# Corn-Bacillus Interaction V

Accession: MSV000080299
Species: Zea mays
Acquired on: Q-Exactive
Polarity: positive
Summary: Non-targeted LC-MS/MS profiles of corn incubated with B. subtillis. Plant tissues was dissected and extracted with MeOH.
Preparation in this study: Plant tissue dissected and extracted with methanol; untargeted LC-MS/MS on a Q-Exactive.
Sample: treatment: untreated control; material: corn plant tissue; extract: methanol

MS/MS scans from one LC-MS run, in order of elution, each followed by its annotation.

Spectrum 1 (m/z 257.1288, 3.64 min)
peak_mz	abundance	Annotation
257.128	1.000	C15H17N2O2+ precursor
229.133	0.654	C14H17N2O+
242.105	0.502	C14H14N2O2+•
229.097	0.392	C13H13N2O2+
228.089	0.342	C13H12N2O2+•
212.107	0.226	C14H14NO+
230.137	0.118
200.094	0.116	C12H12N2O+•
201.139	0.107	C13H17N2+
243.108	0.101
ID: Ion formula C15H17N2O2+; adduct and structure open. Estimated probability 1.00.

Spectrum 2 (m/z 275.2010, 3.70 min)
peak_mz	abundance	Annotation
275.200	1.000	C18H27O2+ precursor
133.101	0.404	C10H13+
147.117	0.334	C11H15+
105.070	0.319	C8H9+
258.112	0.304
119.086	0.257	C9H11+
140.071	0.210
145.101	0.202	C11H13+
91.054	0.186	C7H7+
81.070	0.163	C6H9+
ID: Ion formula C18H27O2+; adduct and structure open. Estimated probability 1.00.

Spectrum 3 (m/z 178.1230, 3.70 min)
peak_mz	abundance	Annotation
178.123	1.000	C11H16NO+ precursor
119.049	0.473	C8H7O+
150.055	0.233
91.054	0.153	C7H7+
97.991	0.110
116.002	0.089
120.053	0.050
121.065	0.029	C8H9O+
122.060	0.027	C7H8NO+
120.081	0.025	C8H10N+
ID: Ion formula C11H16NO+; adduct and structure open. Estimated probability 0.96.

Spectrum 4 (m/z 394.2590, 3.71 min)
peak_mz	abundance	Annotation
394.259	1.000	C22H36NO5+ precursor
164.071	0.619	C9H10NO2+
362.233	0.363	C21H32NO4+
151.112	0.330	C10H15O+
133.101	0.319	C10H13+
180.102	0.189	C10H14NO2+
215.164	0.124	C12H23O3+
183.138	0.120	C11H19O2+
121.065	0.104	C8H9O+
363.236	0.104
ID: Ion formula C22H36NO5+; adduct and structure open. Estimated probability 0.95.

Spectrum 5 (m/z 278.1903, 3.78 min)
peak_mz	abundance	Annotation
278.190	1.000	C20H24N+ precursor
233.133	0.411	C18H17+
91.054	0.332	C7H7+
105.070	0.279	C8H9+
117.070	0.267	C9H9+
191.086	0.146	C15H11+
234.136	0.107
155.086	0.087	C12H11+
84.081	0.082	C5H10N+
205.101	0.070	C16H13+
ID: Ion formula C20H24N+; adduct and structure open. Estimated probability 1.00.

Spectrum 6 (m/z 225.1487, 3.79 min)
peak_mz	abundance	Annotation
81.034	1.000	C5H5O+
193.123	0.796	C12H17O2+
83.086	0.441	C6H11+
95.049	0.421	C6H7O+
162.008	0.384
175.112	0.304	C12H15O+
83.049	0.244	C5H7O+
157.101	0.238	C12H13+
84.960	0.223
81.070	0.217	C6H9+
ID: Ion C13H21O3+, likely [M+H]+ of C13H20O3; structure open. Estimated probability 0.99.
Candidates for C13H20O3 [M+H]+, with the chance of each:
- methyl 8-(furan-2-yl)octanoate, COC(=O)CCCCCCCc1ccco1 (0.35)
- something else (0.65)

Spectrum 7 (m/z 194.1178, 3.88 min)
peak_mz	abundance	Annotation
194.118	1.000	C11H16NO2+ precursor
135.044	0.515	C8H7O2+
164.071	0.501	C9H10NO2+
113.964	0.199
136.112	0.125	C9H14N+
177.055	0.112
166.050	0.106
131.974	0.101
178.050	0.096
150.055	0.076	C8H8NO2+
ID: Ion formula C11H16NO2+; adduct and structure open. Estimated probability 0.99.

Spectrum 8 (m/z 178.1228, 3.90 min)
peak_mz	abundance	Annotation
178.123	1.000	C11H16NO+ precursor
119.049	0.476	C8H7O+
150.055	0.220
91.054	0.154	C7H7+
97.991	0.115
116.002	0.081
145.029	0.056
146.032	0.053
120.053	0.052
122.060	0.028	C7H8NO+
ID: Ion formula C11H16NO+; adduct and structure open. Estimated probability 0.96.

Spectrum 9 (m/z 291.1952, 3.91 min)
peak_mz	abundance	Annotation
291.194	1.000	C18H27O3+ precursor
81.070	0.584	C6H9+
273.185	0.530	C18H25O2+
119.086	0.461	C9H11+
107.086	0.417	C8H11+
135.081	0.358	C9H11O+
95.086	0.357	C7H11+
145.101	0.346	C11H13+
93.070	0.325	C7H9+
109.065	0.315	C7H9O+
ID: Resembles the [M+H]+ spectrum of 8-[3-oxo-2-[(E)-pent-2-enyl]cyclopenten-1-yl]octanoic acid (CCC=CCC1=C(CCCCCCCC(=O)O)CCC1=O, m/z 293.2111); the precursor differs by -H2. That gives C18H26O3 ([M+H]+). The link is tentative.

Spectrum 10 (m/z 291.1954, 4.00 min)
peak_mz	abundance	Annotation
151.076	1.000	C9H11O2+
207.138	0.737	C13H19O2+
291.195	0.508	C18H27O3+ precursor
189.128	0.334	C13H17O+
111.081	0.293	C7H11O+
233.154	0.293	C15H21O2+
145.101	0.216	C11H13+
123.081	0.184	C8H11O+
197.117	0.168	C11H17O3+
107.086	0.155	C8H11+
ID: Ion formula C18H27O3+; adduct and structure open. Estimated probability 0.99.

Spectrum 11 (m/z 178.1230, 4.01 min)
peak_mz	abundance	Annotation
178.123	1.000	C11H16NO+ precursor
119.049	0.440	C8H7O+
150.055	0.202
91.054	0.131	C7H7+
97.991	0.104
116.002	0.083
120.053	0.048
151.059	0.020
122.060	0.019	C7H8NO+
95.049	0.018	C6H7O+
ID: Ion formula C11H16NO+; adduct and structure open. Estimated probability 0.96.

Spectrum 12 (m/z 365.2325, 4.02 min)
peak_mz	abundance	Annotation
365.231	1.000	C21H33O5+ precursor
121.065	0.101	C8H9O+
93.070	0.068	C7H9+
79.055	0.047	C6H7+
107.086	0.025	C8H11+
167.107	0.024	C10H15O2+
306.242	0.022
122.068	0.020
275.201	0.015	C18H27O2+
81.070	0.015	C6H9+
ID: Ion formula C21H33O5+; adduct and structure open. Estimated probability 1.00.
Candidates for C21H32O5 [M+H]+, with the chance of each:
- Tetrahydrocortisone, CC12CCC(O)CC1CCC1C2C(=O)CC2(C)C1CCC2(O)C(=O)CO (0.14)
- something else (0.86)
